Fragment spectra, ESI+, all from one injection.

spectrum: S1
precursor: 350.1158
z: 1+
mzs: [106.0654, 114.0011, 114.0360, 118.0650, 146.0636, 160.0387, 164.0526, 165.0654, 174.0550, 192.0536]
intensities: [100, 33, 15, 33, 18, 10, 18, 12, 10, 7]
ann: ["C7H8N+", "C4H4NOS+", "C5H8NS+", "C8H8N+", "C6H12NOS+", "C9H6NO2+", "C9H10NS+", "C8H9N2O2+", "C10H8NO2+", null]
Result: [M+H]+ of C16H19N3O4S. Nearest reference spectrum Ampicillin, N12C(=O)C(NC(=O)C(N)c3ccccc3)C1SC(C)(C)C2C(=O)O; the fit is partial, so an isomer is as likely. Observed at 3.1 min.

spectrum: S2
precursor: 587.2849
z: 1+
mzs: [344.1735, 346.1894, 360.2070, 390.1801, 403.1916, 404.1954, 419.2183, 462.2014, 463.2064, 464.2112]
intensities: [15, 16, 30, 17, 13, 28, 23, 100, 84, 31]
ann: ["C19H24N2O4+•", "C22H24N3O+", "C23H26N3O+", "C23H24N3O3+", "C26H27O4+", "C24H26N3O3+", "C22H31N2O6+", "C26H28N3O5+", null, null]
Result: Ion C33H39N4O6+, likely [M+H]+ of C33H38N4O6; structure open. Observed at 5.0 min.
Structure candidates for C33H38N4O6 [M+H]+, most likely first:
C=CC1=C(C)C(=O)NC1=CC1=NC(=Cc2[nH]c(CC3NC(=O)C(CC)=C3C)c(C)c2CCC(=O)O)C(CCC(=O)O)=C1C (in silico), p=12%
other, p=88%

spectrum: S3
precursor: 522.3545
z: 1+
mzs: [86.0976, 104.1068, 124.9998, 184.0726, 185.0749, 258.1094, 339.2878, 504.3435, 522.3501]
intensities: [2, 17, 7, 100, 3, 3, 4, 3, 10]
ann: [null, "C5H14NO+", "C2H6O4P+", "C5H15NO4P+", null, null, "C21H39O3+", null, "C26H53NO7P+ (precursor)"]
Result: Fragments are those of a lysophosphatidylcholine. Mass fits LPC 18:1, C26H52NO7P, as [M+H]+. Observed at 6.9 min.

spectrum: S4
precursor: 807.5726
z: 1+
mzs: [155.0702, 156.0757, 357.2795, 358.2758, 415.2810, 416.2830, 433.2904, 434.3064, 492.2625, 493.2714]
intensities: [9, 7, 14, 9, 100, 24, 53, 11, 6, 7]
ann: ["C8H11O3+", null, "C24H37O2+", null, "C24H40NaO4+", null, null, null, null, null]
Result: The ion is C48H80NaO8+. Observed at 6.2 min.

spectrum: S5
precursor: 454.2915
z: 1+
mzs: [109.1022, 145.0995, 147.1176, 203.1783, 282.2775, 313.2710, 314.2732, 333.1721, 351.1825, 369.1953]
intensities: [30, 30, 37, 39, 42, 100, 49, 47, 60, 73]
ann: [null, null, "C11H15+", "C15H23+", "C18H36NO+", null, null, null, null, null]
Result: lysophosphatidylethanolamine; LPE 16:0; C21H44NO7P; [M+H]+. Observed at 6.7 min.

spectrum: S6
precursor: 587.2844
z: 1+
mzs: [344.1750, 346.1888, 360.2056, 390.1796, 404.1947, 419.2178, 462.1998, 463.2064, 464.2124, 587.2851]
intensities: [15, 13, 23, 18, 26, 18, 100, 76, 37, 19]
ann: ["C22H22N3O+", "C19H26N2O4+•", "C23H26N3O+", "C23H24N3O3+", "C24H26N3O3+", "C22H31N2O6+", "C26H28N3O5+", null, null, "C33H39N4O6+ (precursor)"]
Result: Ion C33H39N4O6+, likely [M+H]+ of C33H38N4O6; structure open. Likely class: Tetrapyrroles and derivatives. Observed at 5.0 min.
Structure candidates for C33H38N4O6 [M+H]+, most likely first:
C=CC1=C(C)C(Cc2[nH]c(C=c3[nH]c(=CC4=NC(=O)C(C)C4=CC)c(C)c3CCC(=O)O)c(CCC(=O)O)c2C)NC1=O, p=30%
other, p=70%

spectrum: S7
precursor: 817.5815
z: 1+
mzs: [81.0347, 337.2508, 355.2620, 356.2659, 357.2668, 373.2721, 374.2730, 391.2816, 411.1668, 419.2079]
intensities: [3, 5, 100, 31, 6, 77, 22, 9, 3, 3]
ann: [null, "C24H33O+", "C24H35O2+", null, null, "C24H37O3+", null, null, null, null]
Result: The ion is C48H81O10+. Likely class: Steroids and steroid derivatives. Observed at 4.9 min.
Structure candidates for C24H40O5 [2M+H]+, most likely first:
cholic acid, CC(CCC(=O)O)C1CCC2C3C(O)CC4CC(O)CCC4(C)C3CC(O)C12C, p=30%
other, p=70%

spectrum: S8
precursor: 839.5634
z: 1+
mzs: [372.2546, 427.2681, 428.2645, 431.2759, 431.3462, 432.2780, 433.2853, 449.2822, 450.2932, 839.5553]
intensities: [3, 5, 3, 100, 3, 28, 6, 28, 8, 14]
ann: [null, null, null, "C24H40NaO5+", null, null, null, null, null, "C48H80NaO10+ (precursor)"]
Result: The ion is C48H80NaO10+. Observed at 5.1 min.

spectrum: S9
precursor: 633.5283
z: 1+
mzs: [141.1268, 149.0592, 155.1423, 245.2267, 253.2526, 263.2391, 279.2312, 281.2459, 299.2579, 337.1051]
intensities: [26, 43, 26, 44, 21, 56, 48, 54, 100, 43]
ann: ["C9H17O+", "C9H9O2+", "C10H19O+", "C18H29+", "C17H33O+", null, "C18H31O2+", "C18H33O2+", "C18H35O3+", null]
Result: The ion is C36H73O8+. Likely class: Fatty Acyls. Observed at 6.5 min.

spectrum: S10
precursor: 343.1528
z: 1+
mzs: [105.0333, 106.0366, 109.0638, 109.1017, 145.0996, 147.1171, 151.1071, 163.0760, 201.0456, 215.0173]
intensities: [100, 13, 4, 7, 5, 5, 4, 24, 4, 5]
ann: ["C7H5O+", null, null, "C8H13+", null, "C11H15+", null, "C10H11O2+", null, null]
Result: Ion C20H23O5+, likely [M+H]+ of C20H22O5; structure open. Observed at 5.3 min.
Structure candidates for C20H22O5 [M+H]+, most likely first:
Di(propylene glycol) dibenzoate, CC(COCC(C)OC(=O)c1ccccc1)OC(=O)c1ccccc1, p=35%
2-(2-benzoyloxypropoxy)propyl benzoate, CC(COC(=O)c1ccccc1)OCC(C)OC(=O)c1ccccc1, p=11%
other, p=54%

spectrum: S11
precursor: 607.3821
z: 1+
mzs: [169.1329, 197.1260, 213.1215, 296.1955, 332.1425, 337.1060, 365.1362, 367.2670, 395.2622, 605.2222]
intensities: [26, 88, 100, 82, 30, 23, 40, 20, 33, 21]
ann: ["C9H17N2O+", "C8H15N5O+•", "C8H15N5O2+•", "C15H26N3O3+", "C25H18N+", null, null, null, null, null]
Result: Ion C30H51N6O7+, likely [M+H]+ of C30H50N6O7; structure open. Observed at 3.3 min.
Structure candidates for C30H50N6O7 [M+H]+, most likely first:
CC(C)C(NC(=O)C1CCCN1)C(=O)NC(C(=O)NC(C(=O)N1CCCC1C(=O)N1CCCC1C(=O)O)C(C)C)C(C)C, p=27%
CC(C)C(N)C(=O)N1CCCC1C(=O)NC(C(=O)NC(C(=O)N1CCCC1C(=O)N1CCCC1C(=O)O)C(C)C)C(C)C (in silico), p=7%
other, p=66%

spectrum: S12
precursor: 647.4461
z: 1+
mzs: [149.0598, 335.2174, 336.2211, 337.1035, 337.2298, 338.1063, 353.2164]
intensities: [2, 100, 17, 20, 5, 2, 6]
ann: [null, "C18H32NaO4+", null, null, null, null, "C16H33O8+"]
Result: The ion is C36H64NaO8+. Observed at 6.2 min.

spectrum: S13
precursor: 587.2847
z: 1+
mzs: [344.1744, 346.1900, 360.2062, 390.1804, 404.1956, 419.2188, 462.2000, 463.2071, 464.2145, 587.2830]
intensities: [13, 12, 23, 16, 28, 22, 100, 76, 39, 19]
ann: ["C22H22N3O+", "C22H24N3O+", "C23H26N3O+", "C23H24N3O3+", "C24H26N3O3+", "C22H31N2O6+", "C26H28N3O5+", null, null, "C33H39N4O6+ (precursor)"]
Result: Ion C33H39N4O6+, likely [M+H]+ of C33H38N4O6; structure open. Likely class: Tetrapyrroles and derivatives. Observed at 5.0 min.
Structure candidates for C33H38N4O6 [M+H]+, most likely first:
C=CC1=C(C)C(=O)NC1=CC1=NC(=Cc2[nH]c(CC3NC(=O)C(CC)=C3C)c(C)c2CCC(=O)O)C(CCC(=O)O)=C1C (in silico), p=12%
other, p=88%

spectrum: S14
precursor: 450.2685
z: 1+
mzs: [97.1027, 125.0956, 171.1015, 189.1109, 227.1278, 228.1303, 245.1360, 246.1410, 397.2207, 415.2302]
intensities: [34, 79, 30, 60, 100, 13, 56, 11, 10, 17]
ann: [null, "C8H13O+", "C9H15O3+", null, "C12H19O4+", null, null, null, "C21H33O7+ (loss of 2 H2O + NH3)", "C21H35O8+ (loss of H2O + NH3)"]
Result: Best ion formula, uncertain: C21H40NO9+. Observed at 5.2 min.

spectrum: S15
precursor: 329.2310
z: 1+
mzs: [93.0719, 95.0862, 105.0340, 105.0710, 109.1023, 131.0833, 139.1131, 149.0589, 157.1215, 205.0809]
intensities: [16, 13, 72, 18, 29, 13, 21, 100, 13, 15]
ann: [null, "C7H11+", "C7H5O+", null, null, null, null, "C9H9O2+", "C9H17O2+", null]
Result: The ion is C18H33O5+. Observed at 5.2 min.

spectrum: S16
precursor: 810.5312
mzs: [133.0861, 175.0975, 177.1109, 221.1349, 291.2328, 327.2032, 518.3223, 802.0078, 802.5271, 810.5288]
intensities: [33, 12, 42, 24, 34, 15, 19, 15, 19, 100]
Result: Unassigned. Observed at 6.9 min.

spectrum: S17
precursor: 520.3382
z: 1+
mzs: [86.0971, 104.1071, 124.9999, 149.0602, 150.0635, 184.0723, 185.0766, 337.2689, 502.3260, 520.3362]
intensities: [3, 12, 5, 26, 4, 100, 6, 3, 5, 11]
ann: [null, "C5H14NO+", "C2H6O4P+", "C9H9O2+", null, "C5H15NO4P+", null, null, null, "C26H51NO7P+ (precursor)"]
Result: Fragments are those of a lysophosphatidylcholine. Mass fits LPC 18:2, C26H50NO7P, as [M+H]+. Observed at 6.5 min.

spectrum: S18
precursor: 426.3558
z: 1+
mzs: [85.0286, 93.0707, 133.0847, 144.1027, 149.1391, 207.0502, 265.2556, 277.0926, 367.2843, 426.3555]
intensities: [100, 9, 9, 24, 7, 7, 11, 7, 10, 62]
ann: ["C4H5O2+", "C7H9+", null, null, null, null, null, null, "C22H39O4+ (loss of C3H9N)", "C25H48NO4+ (precursor)"]
Result: Level 3: CAR 18:1 | C25H47NO4 | [M+H]+. Observed at 7.3 min.

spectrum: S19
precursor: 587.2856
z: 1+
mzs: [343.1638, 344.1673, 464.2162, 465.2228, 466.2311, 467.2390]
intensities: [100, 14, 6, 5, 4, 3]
ann: ["C19H23N2O4+", null, "C26H30N3O5+", null, null, null]
Result: Ion C33H39N4O6+, likely [M+H]+ of C33H38N4O6; structure open. Likely class: Tetrapyrroles and derivatives. Observed at 4.5 min.
Structure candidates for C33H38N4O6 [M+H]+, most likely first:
C=CC1=C(C)C(Cc2[nH]c(C=C3N=C(CC4NC(=O)C(C)=C4C=C)C(C)=C3CCC(=O)O)c(CCC(=O)O)c2C)NC1=O (in silico), p=13%
other, p=87%

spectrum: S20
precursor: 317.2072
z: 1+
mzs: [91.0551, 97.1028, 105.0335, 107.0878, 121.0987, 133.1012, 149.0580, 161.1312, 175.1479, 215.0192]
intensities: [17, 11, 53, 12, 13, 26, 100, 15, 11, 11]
ann: [null, null, "C7H5O+", null, null, "C10H13+", "C7H10NaO2+", null, "C13H19+", null]
Result: The ion is C18H30NaO3+. Another ion of the same compound would help confirm this. Observed at 7.1 min.

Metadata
Source: Homo sapiens
MS platform: maXis
Study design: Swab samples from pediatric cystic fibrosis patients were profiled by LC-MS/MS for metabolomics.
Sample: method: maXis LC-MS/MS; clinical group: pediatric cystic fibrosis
Project: Pediatric CF samples
